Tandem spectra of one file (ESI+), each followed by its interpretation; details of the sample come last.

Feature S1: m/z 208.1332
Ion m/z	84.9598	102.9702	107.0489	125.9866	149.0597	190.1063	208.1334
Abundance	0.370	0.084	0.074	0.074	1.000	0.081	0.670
label	-	-	C7H7O+	-	C9H9O2+ (C3H9N lost)	-	C12H18NO2+ (precursor)
Which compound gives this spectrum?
The ion is C12H18NO2+. (p = 1.00). Elutes at 0.3 min.

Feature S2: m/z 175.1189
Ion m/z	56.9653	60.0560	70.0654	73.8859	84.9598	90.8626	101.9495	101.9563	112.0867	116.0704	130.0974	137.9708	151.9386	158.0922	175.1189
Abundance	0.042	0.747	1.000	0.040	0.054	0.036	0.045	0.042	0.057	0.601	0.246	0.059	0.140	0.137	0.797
label	-	-	C4H8N+	-	-	-	-	-	-	C5H10NO2+ (CH5N3 lost)	C5H12N3O+ (CH3NO lost)	-	-	C6H12N3O2+ (NH3 lost)	C6H15N4O2+ (precursor)
Annotation?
Putatively Arginine (C6H14N4O2, [M+H]+): NC(N)=NCCCC(N)C(=O)O. (Carboxylic acids and derivatives). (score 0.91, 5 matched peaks). Elutes at 0.3 min.

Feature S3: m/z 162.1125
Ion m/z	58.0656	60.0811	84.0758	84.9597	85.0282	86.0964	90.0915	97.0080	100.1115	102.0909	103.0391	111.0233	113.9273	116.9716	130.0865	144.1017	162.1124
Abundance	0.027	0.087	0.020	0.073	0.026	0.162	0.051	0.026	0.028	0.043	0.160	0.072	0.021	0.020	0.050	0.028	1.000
label	C3H8N+	C3H10N+	-	-	C4H5O2+ (C3H11NO lost)	C5H12N+ (C2H4O3 lost)	C4H12NO+ (C3H4O2 lost)	-	C6H14N+ (CH2O3 lost)	C5H12NO+ (C2H4O2 lost)	C4H7O3+ (C3H9N lost)	-	-	-	C6H12NO2+ (CH4O lost)	C7H14NO2+ (H2O lost)	C7H16NO3+ (precursor)
Identity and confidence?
The ion is C7H16NO3+. (p = 1.00). Elutes at 0.3 min.

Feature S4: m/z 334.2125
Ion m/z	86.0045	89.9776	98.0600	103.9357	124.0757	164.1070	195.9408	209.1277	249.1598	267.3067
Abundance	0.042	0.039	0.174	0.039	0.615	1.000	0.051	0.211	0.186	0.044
label	-	-	C5H8NO+	-	C7H10NO+	C10H14NO+	-	C11H17N2O2+	C14H21N2O2+ (C4H7NO lost)	-
What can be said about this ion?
Ion C18H28N3O3+, likely [M+H]+ of C18H27N3O3; structure open. (p = 0.91). Elutes at 2.6 min.
Chance of each structure for C18H27N3O3 [M+H]+: 0.07 O=C1CCCN1C=CCC(CCN1CCCC1=O)N1CCCC1=O (in silico); 0.03 O=C1CCCN1C1CC(N2CCCC2=O)CC(N2CCCC2=O)C1 (in silico); 0.90 other

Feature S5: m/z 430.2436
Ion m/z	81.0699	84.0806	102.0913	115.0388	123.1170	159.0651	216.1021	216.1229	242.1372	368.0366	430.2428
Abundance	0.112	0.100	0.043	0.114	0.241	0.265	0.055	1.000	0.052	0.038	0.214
label	C6H9+	C5H10N+	C5H12NO+	C5H7O3+	C9H15+	C7H11O4+	C13H14NO2+	C10H18NO4+	-	-	C21H36NO8+ (precursor)
Which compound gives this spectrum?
The ion is C21H36NO8+. Likely class: Carboxylic acids and derivatives. (p = 0.99). Elutes at 3.1 min.

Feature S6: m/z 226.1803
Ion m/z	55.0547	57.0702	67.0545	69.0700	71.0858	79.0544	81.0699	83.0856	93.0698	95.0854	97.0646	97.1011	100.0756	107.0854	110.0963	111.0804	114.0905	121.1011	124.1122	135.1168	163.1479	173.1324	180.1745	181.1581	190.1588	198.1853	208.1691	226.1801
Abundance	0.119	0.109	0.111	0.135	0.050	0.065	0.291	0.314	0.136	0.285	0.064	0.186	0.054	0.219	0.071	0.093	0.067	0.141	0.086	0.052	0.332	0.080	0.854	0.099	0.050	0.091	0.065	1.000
label	C4H7+	C4H9+	C5H7+	C5H9+	C5H11+	C6H7+	C6H9+	C6H11+	C7H9+	C7H11+	C6H9O+	C7H13+	C5H10NO+	C8H11+	C7H12N+	C7H11O+	C6H12NO+	C9H13+	C8H14N+	C10H15+ (C3H9NO2 lost)	C12H19+ (CH5NO2 lost)	-	C12H22N+ (CH2O2 lost)	C12H21O+ (CH3NO lost)	-	-	-	C13H24NO2+ (precursor)
Annotation?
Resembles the [M+H-H2O]+ spectrum of FA 13:1;O2 (m/z 227.1642); the precursor differs by +HN -O. (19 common, 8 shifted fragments) Ion formula C13H24NO2+. Suggests O replaced by NH (such as acid to amide). The scaffold is a hypothesis. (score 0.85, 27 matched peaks). Elutes at 4.4 min.

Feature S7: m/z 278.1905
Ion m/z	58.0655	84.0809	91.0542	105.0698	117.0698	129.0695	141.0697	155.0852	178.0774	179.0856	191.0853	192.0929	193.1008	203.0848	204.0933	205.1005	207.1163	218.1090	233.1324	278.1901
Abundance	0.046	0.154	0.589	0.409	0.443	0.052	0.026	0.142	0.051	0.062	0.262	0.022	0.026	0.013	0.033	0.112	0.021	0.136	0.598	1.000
label	C3H8N+ dimethyliminium	C5H10N+	C7H7+ benzyl/tropylium	C8H9+	C9H9+	C10H9+	C11H9+	C12H11+	-	C14H11+ (C6H13N lost)	C15H11+ (C5H13N lost)	-	C15H13+ (C5H11N lost)	-	-	C16H13+ (C4H11N lost)	C16H15+ (C4H9N lost)	C17H14+•	C18H17+ (C2H7N lost)	C20H24N+ (precursor)
Best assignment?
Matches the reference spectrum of Amitriptyline. Formula C20H23N, ion [M+H]+, structure C(CCN(C)C)=C1c2ccccc2CCc2ccccc21. Class: Benzenoids > Dibenzocycloheptenes. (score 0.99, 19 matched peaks). Elutes at 4.4 min.

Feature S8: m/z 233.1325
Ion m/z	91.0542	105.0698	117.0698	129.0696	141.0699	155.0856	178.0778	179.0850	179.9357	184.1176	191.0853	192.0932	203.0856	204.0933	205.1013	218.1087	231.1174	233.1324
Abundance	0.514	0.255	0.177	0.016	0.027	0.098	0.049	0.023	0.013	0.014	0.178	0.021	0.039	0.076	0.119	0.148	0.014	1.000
label	C7H7+	C8H9+	C9H9+	-	C11H9+ (C7H8 lost)	C12H11+ (C6H6 lost)	-	C14H11+ (C4H6 lost)	-	-	C15H11+ (C3H6 lost)	-	C16H11+ (C2H6 lost)	C16H12+•	C16H13+ (C2H4 lost)	C17H14+•	-	C18H17+ (precursor)
Which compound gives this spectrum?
The ion is C18H17+. (p = 1.00). Elutes at 4.4 min.

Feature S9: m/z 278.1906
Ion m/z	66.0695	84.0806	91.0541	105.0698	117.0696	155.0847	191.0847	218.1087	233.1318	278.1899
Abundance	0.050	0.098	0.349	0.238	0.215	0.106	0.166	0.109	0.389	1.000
label	-	C5H10N+	C7H7+	C8H9+	C9H9+	C12H11+	C15H11+ (C5H13N lost)	C17H14+•	C18H17+ (C2H7N lost)	C20H24N+ (precursor)
What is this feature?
The ion is C20H24N+. Likely class: Dibenzocycloheptenes. (p = 1.00). Elutes at 4.7 min.

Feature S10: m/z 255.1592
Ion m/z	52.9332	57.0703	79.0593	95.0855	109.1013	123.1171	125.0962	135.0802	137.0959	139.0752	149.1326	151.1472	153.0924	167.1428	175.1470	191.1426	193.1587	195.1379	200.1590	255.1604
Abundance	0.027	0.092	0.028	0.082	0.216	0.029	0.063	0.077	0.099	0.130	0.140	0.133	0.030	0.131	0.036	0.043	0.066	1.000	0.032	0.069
label	-	C4H9+	-	C7H11+	C8H13+	-	C8H13O+	C9H11O+	C9H13O+	C8H11O2+	C11H17+	C11H19+	-	C11H19O+ (C3H4O3 lost)	-	C13H19O+ (CH2O2 + H2O lost)	C13H21O+ (CH2O3 lost)	C12H19O2+ (C2H4O2 lost)	-	C14H23O4+ (precursor)
Which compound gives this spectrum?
Ion C14H23O4+, likely [M+H]+ of C14H22O4; structure open. (p = 0.91). Elutes at 4.8 min.

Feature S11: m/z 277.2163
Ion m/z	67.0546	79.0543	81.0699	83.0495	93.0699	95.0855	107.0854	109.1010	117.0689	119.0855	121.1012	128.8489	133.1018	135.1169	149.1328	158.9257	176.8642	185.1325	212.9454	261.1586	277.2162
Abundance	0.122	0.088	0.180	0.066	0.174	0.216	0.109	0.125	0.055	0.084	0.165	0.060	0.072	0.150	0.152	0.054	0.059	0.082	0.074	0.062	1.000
label	C5H7+	C6H7+	C6H9+	C5H7O+	C7H9+	C7H11+	C8H11+	C8H13+	C9H9+	C9H11+	C9H13+	-	C10H13+	C10H15+	C11H17+	-	-	-	-	-	C18H29O2+ (precursor)
Best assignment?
The ion is C18H29O2+. Likely class: Fatty Acyls. (p = 1.00). Elutes at 4.9 min.

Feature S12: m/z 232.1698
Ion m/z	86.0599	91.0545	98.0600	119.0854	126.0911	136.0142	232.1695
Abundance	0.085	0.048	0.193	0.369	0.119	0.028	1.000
label	C4H8NO+	C7H7+	C5H8NO+	C9H11+	C7H12NO+	-	C15H22NO+ (precursor)
Identity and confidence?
Ion C15H22NO+, likely [M+H]+ of C15H21NO; structure open. Likely class: Benzene and substituted derivatives. (p = 0.97). Elutes at 5.2 min.

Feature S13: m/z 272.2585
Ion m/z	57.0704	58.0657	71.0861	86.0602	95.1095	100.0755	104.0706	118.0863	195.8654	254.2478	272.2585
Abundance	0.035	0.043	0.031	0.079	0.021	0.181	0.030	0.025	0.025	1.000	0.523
label	-	C3H8N+	-	C4H8NO+	-	C5H10NO+	-	-	-	C16H32NO+ (H2O lost)	C16H34NO2+ (precursor)
Annotation?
Ion C16H34NO2+, likely [M+H]+ of C16H33NO2; structure open. (p = 0.80). Elutes at 5.2 min.
Chance of each structure for C16H33NO2 [M+H]+: 0.11 CCCCCCCCCCCCN1CCOC(O)C1 (in silico); 0.89 other

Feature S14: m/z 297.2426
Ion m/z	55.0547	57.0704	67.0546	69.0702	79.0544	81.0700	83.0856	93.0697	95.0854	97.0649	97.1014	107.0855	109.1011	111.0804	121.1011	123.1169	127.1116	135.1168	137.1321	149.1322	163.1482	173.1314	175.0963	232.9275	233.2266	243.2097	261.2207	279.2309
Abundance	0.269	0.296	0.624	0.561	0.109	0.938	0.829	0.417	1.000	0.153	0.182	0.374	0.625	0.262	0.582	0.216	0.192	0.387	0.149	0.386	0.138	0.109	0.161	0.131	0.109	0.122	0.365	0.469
label	C4H7+	C4H9+	C5H7+	C5H9+	C6H7+	C6H9+	C6H11+	C7H9+	C7H11+	C6H9O+	C7H13+	C8H11+	C8H13+	C7H11O+	C9H13+	C9H15+	C8H15O+	C10H15+	C10H17+	C11H17+	C12H19+	-	-	-	C17H29+ (CH2O2 + H2O lost)	C18H27+ (3 H2O lost)	C18H29O+ (2 H2O lost)	C18H31O2+ (H2O lost)
What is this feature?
The ion is C18H33O3+. (p = 1.00). Elutes at 5.2 min.

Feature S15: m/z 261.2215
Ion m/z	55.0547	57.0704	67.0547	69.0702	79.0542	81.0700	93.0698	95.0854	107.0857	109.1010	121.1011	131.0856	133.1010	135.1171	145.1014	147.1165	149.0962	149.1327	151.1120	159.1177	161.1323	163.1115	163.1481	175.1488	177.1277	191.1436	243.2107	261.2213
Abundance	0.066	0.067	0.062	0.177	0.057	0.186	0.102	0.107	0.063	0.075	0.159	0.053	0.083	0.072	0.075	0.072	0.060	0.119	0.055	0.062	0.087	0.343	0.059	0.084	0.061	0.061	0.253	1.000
label	C4H7+	C4H9+	C5H7+	C5H9+	C6H7+	C6H9+	C7H9+	C7H11+	C8H11+	C8H13+	C9H13+	C10H11+	C10H13+	C10H15+	C11H13+	C11H15+	C10H13O+	C11H17+	C10H15O+	C12H15+	C12H17+	C11H15O+ (C7H14 lost)	C12H19+ (C6H10O lost)	C13H19+ (C5H10O lost)	C12H17O+ (C6H12 lost)	C13H19O+ (C5H10 lost)	C18H27+ (H2O lost)	C18H29O+ (precursor)
Which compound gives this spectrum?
The ion is C18H29O+. (p = 1.00). Elutes at 5.2 min.

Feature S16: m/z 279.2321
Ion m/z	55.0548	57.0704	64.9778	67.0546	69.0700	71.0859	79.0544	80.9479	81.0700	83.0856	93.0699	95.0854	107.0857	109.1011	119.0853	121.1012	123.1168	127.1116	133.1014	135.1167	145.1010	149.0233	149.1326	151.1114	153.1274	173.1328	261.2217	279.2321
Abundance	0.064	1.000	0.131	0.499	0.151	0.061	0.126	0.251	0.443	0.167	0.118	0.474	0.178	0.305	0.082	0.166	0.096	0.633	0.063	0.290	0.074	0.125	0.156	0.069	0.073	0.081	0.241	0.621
label	C4H7+	C4H9+	-	C5H7+	C5H9+	C5H11+	C6H7+	-	C6H9+	C6H11+	C7H9+	C7H11+	C8H11+	C8H13+	C9H11+	C9H13+	C9H15+	C8H15O+	C10H13+	C10H15+	C11H13+	-	C11H17+	C10H15O+	C10H17O+	-	C18H29O+ (H2O lost)	C18H31O2+ (precursor)
What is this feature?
The ion is C18H31O2+. (p = 1.00). Elutes at 5.3 min.

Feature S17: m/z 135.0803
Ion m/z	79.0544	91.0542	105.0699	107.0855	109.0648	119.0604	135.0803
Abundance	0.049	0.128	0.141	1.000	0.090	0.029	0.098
label	C6H7+ (C3H4O lost)	C7H7+ (C2H4O lost)	C8H9+ (CH2O lost)	C8H11+ (CO lost)	C7H9O+ (C2H2 lost)	-	C9H11O+ (precursor)
What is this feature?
The ion is C9H11O+. Likely class: Benzene and substituted derivatives. (p = 1.00). Elutes at 5.5 min.

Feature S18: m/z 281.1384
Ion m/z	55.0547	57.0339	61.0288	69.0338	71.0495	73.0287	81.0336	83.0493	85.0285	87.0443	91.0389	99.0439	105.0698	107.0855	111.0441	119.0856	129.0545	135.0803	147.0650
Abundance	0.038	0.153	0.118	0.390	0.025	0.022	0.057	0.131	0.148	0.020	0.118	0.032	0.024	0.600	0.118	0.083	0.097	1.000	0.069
label	-	C3H5O+	C2H5O2+	C4H5O+	-	-	C5H5O+	C5H7O+	C4H5O2+	-	C3H7O3+	-	-	C8H11+	C6H7O2+	C9H11+	C6H9O3+	C9H11O+	C6H11O4+
Best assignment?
The ion is C15H21O5+. (p = 1.00). Elutes at 5.6 min.
Chance of each structure for C15H22O6 [M+H-H2O]+: 0.27 Cc1ccc(C2OC(CO)C(O)C(C(O)CO)O2)cc1C; 0.09 Cc1ccc(C2OCC(O)C(C(O)C(O)CO)O2)cc1C; 0.07 Cc1ccc(C2OCC(O)C(C(O)C(O)CO)O2)c(C)c1; 0.57 other

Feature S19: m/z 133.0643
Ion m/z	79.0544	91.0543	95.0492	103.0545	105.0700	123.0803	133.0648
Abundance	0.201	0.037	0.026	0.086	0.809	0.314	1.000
label	C6H7+ (C3H2O lost)	C7H7+ (C2H2O lost)	-	C8H7+ (CH2O lost)	C8H9+ (CO lost)	-	C9H9O+ (precursor)
What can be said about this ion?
The ion is C9H9O+. Likely class: Benzene and substituted derivatives. (p = 1.00). Elutes at 5.6 min.

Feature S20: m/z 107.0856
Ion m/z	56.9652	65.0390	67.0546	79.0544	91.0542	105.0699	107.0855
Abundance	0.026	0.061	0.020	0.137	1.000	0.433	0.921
label	-	C5H5+ (C3H6 lost)	-	C6H7+ (C2H4 lost)	C7H7+ (CH4 lost)	-	C8H11+ (precursor)
What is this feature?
The ion is C8H11+. (p = 1.00). Elutes at 5.6 min.

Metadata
Source given for the study: environmental samples
Instrument: Q Exactive
Sample metadata: material: soil; method: C18 reversed-phase, positive mode, Q Exactive DDA
Study: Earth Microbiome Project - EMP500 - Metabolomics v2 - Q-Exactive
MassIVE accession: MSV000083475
